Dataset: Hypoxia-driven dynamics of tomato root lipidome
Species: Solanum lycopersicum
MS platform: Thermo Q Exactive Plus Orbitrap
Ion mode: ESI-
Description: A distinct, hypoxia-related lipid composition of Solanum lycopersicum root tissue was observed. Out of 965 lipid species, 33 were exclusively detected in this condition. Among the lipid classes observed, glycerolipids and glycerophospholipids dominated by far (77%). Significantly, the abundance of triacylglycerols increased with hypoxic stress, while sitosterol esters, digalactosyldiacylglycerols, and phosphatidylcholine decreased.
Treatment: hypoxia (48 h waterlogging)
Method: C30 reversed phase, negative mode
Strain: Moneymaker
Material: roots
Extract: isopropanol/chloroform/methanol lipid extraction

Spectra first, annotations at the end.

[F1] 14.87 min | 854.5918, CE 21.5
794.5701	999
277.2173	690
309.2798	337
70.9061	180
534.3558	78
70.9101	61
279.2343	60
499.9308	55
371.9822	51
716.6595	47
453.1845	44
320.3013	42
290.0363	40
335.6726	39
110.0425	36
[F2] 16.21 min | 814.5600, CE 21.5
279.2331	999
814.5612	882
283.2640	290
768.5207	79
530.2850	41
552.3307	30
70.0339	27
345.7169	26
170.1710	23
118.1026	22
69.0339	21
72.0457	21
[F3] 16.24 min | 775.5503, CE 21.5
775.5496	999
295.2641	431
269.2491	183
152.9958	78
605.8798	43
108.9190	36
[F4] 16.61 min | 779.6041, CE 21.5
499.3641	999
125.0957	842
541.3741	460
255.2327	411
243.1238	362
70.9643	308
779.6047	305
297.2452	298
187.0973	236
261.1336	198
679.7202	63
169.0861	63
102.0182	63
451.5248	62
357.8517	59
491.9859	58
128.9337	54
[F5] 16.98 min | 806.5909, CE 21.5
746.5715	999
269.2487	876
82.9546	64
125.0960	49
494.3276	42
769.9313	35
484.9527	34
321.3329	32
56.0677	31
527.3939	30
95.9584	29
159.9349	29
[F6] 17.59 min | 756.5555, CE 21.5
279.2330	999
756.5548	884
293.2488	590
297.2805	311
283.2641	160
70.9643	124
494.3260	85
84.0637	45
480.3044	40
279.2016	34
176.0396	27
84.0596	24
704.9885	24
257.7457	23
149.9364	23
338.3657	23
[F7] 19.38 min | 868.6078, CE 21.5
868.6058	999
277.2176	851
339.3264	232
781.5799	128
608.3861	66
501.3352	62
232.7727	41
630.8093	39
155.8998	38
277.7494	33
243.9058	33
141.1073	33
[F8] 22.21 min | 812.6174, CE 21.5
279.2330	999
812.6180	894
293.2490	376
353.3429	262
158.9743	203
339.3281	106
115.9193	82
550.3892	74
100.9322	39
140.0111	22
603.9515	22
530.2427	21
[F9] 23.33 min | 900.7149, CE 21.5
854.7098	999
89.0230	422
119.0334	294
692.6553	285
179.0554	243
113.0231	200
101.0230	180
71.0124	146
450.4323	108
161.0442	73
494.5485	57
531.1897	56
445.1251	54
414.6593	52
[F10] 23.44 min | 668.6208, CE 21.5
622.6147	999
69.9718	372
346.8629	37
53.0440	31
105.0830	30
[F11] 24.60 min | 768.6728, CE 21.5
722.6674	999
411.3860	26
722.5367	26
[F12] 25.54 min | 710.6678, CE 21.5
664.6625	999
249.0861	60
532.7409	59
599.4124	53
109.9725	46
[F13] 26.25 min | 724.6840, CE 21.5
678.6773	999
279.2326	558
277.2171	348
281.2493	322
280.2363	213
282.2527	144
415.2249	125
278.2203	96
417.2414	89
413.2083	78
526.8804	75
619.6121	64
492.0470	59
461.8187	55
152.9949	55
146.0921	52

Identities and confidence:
F1 (854.5918): Head-group and chain ions give phosphatidylcholine: PC 18:3_20:1, C46H84NO8P, [M+HCOO]-.
Annotated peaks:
794.5701 = C45H81NO8P-
534.3558 = C27H53NO7P-
453.1845 = C26H30O5P-
309.2798 = C20H37O2-
277.2173 = C18H29O2-
F2 (814.5600): Composition C42H82NNaO10P-; not identified further. This ion alone may not settle the call.
Annotated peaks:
814.5612 = C42H82NNaO10P- (precursor)
530.2850 = C24H46NNaO8P-
283.2640 = C18H35O2-
279.2331 = C18H31O2-
F3 (775.5503): PG 17:0_19:1, C42H81O10P, [M-H]-; phosphatidylglycerol (or its isomer BMP) by its class-specific fragments.
Annotated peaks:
775.5496 = C42H80O10P- (precursor)
295.2641 = C19H35O2-
269.2491 = C17H33O2-
152.9958 = C3H6O5P-
F4 (779.6041): C46H83O9-; most likely C46H84O9 as [M-H]-. No structure assigned.
Annotated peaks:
779.6047 = C46H83O9- (precursor)
541.3741 = C30H53O8-
499.3641 = C28H51O7-
451.5248 = C32H67-
261.1336 = C12H21O6-
255.2327 = C16H31O2-
243.1238 = C12H19O5-
187.0973 = C9H15O4-
169.0861 = C9H13O3-
F5 (806.5909): Fragments are those of a phosphatidylcholine. Mass fits PC 17:0_17:0, C42H84NO8P, as [M+HCOO]-.
Annotated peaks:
746.5715 = C41H81NO8P-
269.2487 = C17H33O2-
F6 (756.5555): Composition C42H79NO8P-; not identified further. Likely class: Glycerophospholipids.
Annotated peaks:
756.5548 = C42H79NO8P- (precursor)
494.3260 = C24H49NO7P-
297.2805 = C19H37O2-
293.2488 = C19H33O2-
283.2641 = C18H35O2-
279.2330 = C18H31O2-
F7 (868.6078): C48H87NO10P-; most likely C48H88NO10P as [M-H]-. No structure assigned. Likely class: Glycerophospholipids.
Annotated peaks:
868.6058 = C48H87NO10P- (precursor)
501.3352 = C27H50O6P-
339.3264 = C22H43O2-
277.2176 = C18H29O2-
F8 (812.6174): Level 3: PE 41:2 | C46H88NO8P | [M-H]-.
Annotated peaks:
812.6180 = C46H87NO8P- (precursor)
550.3892 = C28H57NO7P-
353.3429 = C23H45O2-
293.2490 = C19H33O2-
279.2330 = C18H31O2-
F9 (900.7149): Composition C51H98NO11-; not identified further.
Annotated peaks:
854.7098 = C50H96NO9-
692.6553 = C44H86NO4-
450.4323 = C29H56NO2-
179.0554 = C6H11O6-
F10 (668.6208): Composition C41H82NO5-; not identified further.
Annotated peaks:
622.6147 = C40H80NO3-
F11 (768.6728): Composition C46H90NO7-; not identified further.
Annotated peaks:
722.6674 = C45H88NO5-
F12 (710.6678): Composition C44H88NO5-; not identified further. Likely class: Sphingolipids.
Annotated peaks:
664.6625 = C43H86NO3-
F13 (724.6840): Composition C45H90NO5-; not identified further. Likely class: Sphingolipids.
Annotated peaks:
678.6773 = C44H88NO3-
281.2493 = C18H33O2-
279.2326 = C18H31O2-
277.2171 = C18H29O2-
